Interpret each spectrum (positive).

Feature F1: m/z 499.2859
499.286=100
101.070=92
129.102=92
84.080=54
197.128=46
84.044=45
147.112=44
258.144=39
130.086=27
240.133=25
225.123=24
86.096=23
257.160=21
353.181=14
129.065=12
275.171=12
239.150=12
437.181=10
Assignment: Peaks explained: 197.128 C10H17N2O2+, 147.112 C6H15N2O2+, 129.102 C6H13N2O+, 101.070 C4H9N2O+, 84.080 C5H10N+, 84.044 C4H6NO+. Likely formula C22H38N6O7 ([M+H]+, ion C22H39N6O7+). Likely class: Polypeptides. Eluted at 369 s.
Candidates for C22H38N6O7 [M+H]+, with the chance of each: CC(C)CC(NC(=O)C1CCC(=O)N1)C(=O)NC(CCC(N)=O)C(=O)NC(CCCCN)C(=O)O (in silico) (0.09); CCC(C)C(NC(=O)C1CCC(=O)N1)C(=O)NC(CCC(N)=O)C(=O)NC(CCCCN)C(=O)O (in silico) (0.08); something else (0.83)

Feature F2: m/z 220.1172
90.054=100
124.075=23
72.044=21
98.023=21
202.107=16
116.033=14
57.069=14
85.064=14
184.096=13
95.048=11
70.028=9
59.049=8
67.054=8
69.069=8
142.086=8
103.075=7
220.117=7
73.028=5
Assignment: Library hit: pantothenic acid; C9H17NO5; [M+H]+; CC(C)(CO)C(O)C(=O)NCCC(=O)O. Class: Organic oxygen compounds / Organooxygen compounds. Eluted at 351 s.

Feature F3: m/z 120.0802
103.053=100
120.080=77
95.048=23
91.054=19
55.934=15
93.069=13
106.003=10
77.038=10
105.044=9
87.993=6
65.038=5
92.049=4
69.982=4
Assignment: Peaks explained: 103.053 C8H7+, 93.069 C7H9+, 91.054 C7H7+. The ion is C8H10N+. Eluted at 347 s.

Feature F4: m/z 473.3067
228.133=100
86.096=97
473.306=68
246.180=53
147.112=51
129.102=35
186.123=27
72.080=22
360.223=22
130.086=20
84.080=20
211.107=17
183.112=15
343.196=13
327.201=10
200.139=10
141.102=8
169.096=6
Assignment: Assigned ions: 228.133 C10H18N3O3+, 86.096 C5H12N+. Likely formula C21H40N6O6 ([M+H]+, ion C21H41N6O6+). Likely class: Polypeptides. Eluted at 333 s.
Candidates for C21H40N6O6 [M+H]+, with the chance of each: CCC(C)C(N)C(=O)NC(CC(N)=O)C(=O)NC(C(=O)NC(CCCCN)C(=O)O)C(C)C (in silico) (0.17); something else (0.83)

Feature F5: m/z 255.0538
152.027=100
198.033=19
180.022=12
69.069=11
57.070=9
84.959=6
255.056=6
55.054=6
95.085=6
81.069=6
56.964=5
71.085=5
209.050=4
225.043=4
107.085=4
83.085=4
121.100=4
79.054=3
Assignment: Main product ions: 180.022 C7H6N3OS+, 152.027 C6H6N3S+. Formula C9H10N4O3S ([M+H]+), rings plus double bonds: 7. No structure assigned. Eluted at 341 s.

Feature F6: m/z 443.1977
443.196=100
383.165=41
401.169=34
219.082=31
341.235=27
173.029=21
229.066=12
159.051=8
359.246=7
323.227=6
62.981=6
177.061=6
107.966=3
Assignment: No confident match or formula. Eluted at 370 s.

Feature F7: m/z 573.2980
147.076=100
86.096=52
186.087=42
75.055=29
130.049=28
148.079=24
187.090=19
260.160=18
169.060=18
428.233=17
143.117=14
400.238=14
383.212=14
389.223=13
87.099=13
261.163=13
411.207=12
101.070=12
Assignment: Peaks explained: 147.076 C5H11N2O3+, 86.096 C5H12N+. Likely formula C23H40N8O9 ([M+H]+, ion C23H41N8O9+). Likely class: Polypeptides. Eluted at 350 s.

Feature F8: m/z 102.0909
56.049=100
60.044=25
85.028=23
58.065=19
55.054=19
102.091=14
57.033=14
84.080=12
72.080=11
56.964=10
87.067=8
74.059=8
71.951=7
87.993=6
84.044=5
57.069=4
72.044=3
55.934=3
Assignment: Peaks explained: 84.080 C5H10N+, 60.044 C2H6NO+, 58.065 C3H8N+, 57.033 C3H5O+, 56.049 C3H6N+, 55.054 C4H7+. The ion is C5H12NO+. Possibly formed in the source. Eluted at 348 s.

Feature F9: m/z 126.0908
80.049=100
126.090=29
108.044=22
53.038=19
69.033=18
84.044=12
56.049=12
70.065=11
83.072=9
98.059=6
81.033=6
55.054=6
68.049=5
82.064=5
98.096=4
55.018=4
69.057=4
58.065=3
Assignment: Fragment formulas: 84.044 C4H6NO+, 80.049 C5H6N+, 69.033 C4H5O+, 53.038 C4H5+. The ion is C7H12NO+. Eluted at 342 s.

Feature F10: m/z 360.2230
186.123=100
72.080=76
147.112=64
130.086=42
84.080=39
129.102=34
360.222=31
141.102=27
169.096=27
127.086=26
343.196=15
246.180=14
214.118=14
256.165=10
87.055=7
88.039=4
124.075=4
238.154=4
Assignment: Main product ions: 186.123 C8H16N3O2+, 147.112 C6H15N2O2+, 72.080 C4H10N+. The ion is C15H30N5O5+. Likely class: Polypeptides. Possibly formed in the source. Possibly an in-source product of F4. Eluted at 332 s.

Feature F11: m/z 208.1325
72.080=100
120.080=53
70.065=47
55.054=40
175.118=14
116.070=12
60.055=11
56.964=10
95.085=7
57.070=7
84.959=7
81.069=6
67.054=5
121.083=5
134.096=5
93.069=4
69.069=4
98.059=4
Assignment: Fragment formulas: 120.080 C8H10N+, 72.080 C4H10N+, 70.065 C4H8N+. The ion is C12H18NO2+. Eluted at 337 s.

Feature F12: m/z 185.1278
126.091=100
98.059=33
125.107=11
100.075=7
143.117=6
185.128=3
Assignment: Fragments: 143.117 C7H15N2O+, 126.091 C7H12NO+, 125.107 C7H13N2+, 100.075 C5H10NO+, 98.059 C5H8NO+. The ion is C9H17N2O2+. Likely class: Pyrrolidines. Eluted at 376 s.

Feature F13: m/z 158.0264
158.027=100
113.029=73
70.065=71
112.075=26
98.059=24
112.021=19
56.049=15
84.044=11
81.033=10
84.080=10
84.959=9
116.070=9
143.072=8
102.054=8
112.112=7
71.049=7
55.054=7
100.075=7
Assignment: Assigned ions: 98.059 C5H8NO+, 70.065 C4H8N+. Likely formula C6H7NO2S ([M+H]+, ion C6H8NO2S+). Eluted at 343 s.
Candidates for C6H7NO2S [M+H]+, with the chance of each: Cc1ncsc1CC(=O)O (0.41); something else (0.59)

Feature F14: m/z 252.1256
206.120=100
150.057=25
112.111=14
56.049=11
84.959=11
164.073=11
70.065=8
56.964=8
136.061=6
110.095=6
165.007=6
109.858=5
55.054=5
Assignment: Fragments: 206.120 C9H20NO2S+, 150.057 C5H12NO2S+. Likely formula C10H21NO4S ([M+H]+, ion C10H22NO4S+). Likely class: Carboxylic acids and derivatives. Eluted at 355 s.
Candidates for C10H21NO4S [M+H]+, with the chance of each: 2-(2-ethylsulfonylethylamino)-4-methylpentanoic acid, CCS(=O)(=O)CCNC(CC(C)C)C(=O)O (0.19); 2-(butylsulfonylamino)-4-methylpentanoic acid, CCCCS(=O)(=O)NC(CC(C)C)C(=O)O (0.06); something else (0.75)

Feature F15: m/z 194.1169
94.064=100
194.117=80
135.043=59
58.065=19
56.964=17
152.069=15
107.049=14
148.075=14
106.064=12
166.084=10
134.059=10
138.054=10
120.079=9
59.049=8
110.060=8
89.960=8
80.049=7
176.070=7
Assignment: Main product ions: 135.043 C8H7O2+, 94.064 C6H8N+, 58.065 C3H8N+. The ion is C11H16NO2+. Eluted at 350 s.

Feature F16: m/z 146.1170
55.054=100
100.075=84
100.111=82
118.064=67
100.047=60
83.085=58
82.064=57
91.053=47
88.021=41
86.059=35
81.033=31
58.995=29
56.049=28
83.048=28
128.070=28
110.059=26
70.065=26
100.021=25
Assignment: Peaks explained: 100.111 C6H14N+, 100.075 C5H10NO+, 55.054 C4H7+. The ion is C7H16NO2+. Eluted at 359 s.

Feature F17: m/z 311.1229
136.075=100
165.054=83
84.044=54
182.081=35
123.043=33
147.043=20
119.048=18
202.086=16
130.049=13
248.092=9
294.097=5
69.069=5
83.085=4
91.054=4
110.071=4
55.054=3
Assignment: Marker ions: 136.075 tyrosine immonium. [M+H]+, C14H18N2O6, NC(CCC(=O)NC(Cc1ccc(O)cc1)C(=O)O)C(=O)O, Glutamyltyrosine [level 2] Stereochemistry is not determined. Class: Organic acids and derivatives > Carboxylic acids and derivatives. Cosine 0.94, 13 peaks. Eluted at 334 s.

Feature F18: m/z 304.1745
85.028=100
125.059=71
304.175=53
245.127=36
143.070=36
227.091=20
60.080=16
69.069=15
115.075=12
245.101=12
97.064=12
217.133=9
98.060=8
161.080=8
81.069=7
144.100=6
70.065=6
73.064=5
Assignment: Fragment formulas: 125.059 C7H9O2+, 85.028 C4H5O2+. Level 3: CAR 7:1;O2 | C14H25NO6 | [M+H]+. Eluted at 373 s.

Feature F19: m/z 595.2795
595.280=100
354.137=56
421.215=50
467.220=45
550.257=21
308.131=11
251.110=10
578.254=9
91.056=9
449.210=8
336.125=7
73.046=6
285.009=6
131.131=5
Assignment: Likely formula C23H40N8O9 ([M+Na]+, ion C23H40N8NaO9+). Likely class: Polypeptides. Another ion of the same compound would help confirm this. Eluted at 351 s.

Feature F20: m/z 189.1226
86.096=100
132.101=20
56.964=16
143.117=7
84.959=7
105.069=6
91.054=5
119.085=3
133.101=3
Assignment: Fragment formulas: 143.117 C7H15N2O+, 132.101 C6H14NO2+, 91.054 C7H7+, 86.096 C5H12N+. Likely formula C8H16N2O3 ([M+H]+, ion C8H17N2O3+). Likely class: Carboxylic acids and derivatives. Eluted at 336 s.

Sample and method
Organism or sample type: Homo sapiens
Acquired on: Orbitrap Fusion Lumos
Run details: extract: cold ethanol protein precipitation; material: plasma (NIST RM 8231 suite); method: C18 HSS T3, positive mode; group: suite 3 material C
Data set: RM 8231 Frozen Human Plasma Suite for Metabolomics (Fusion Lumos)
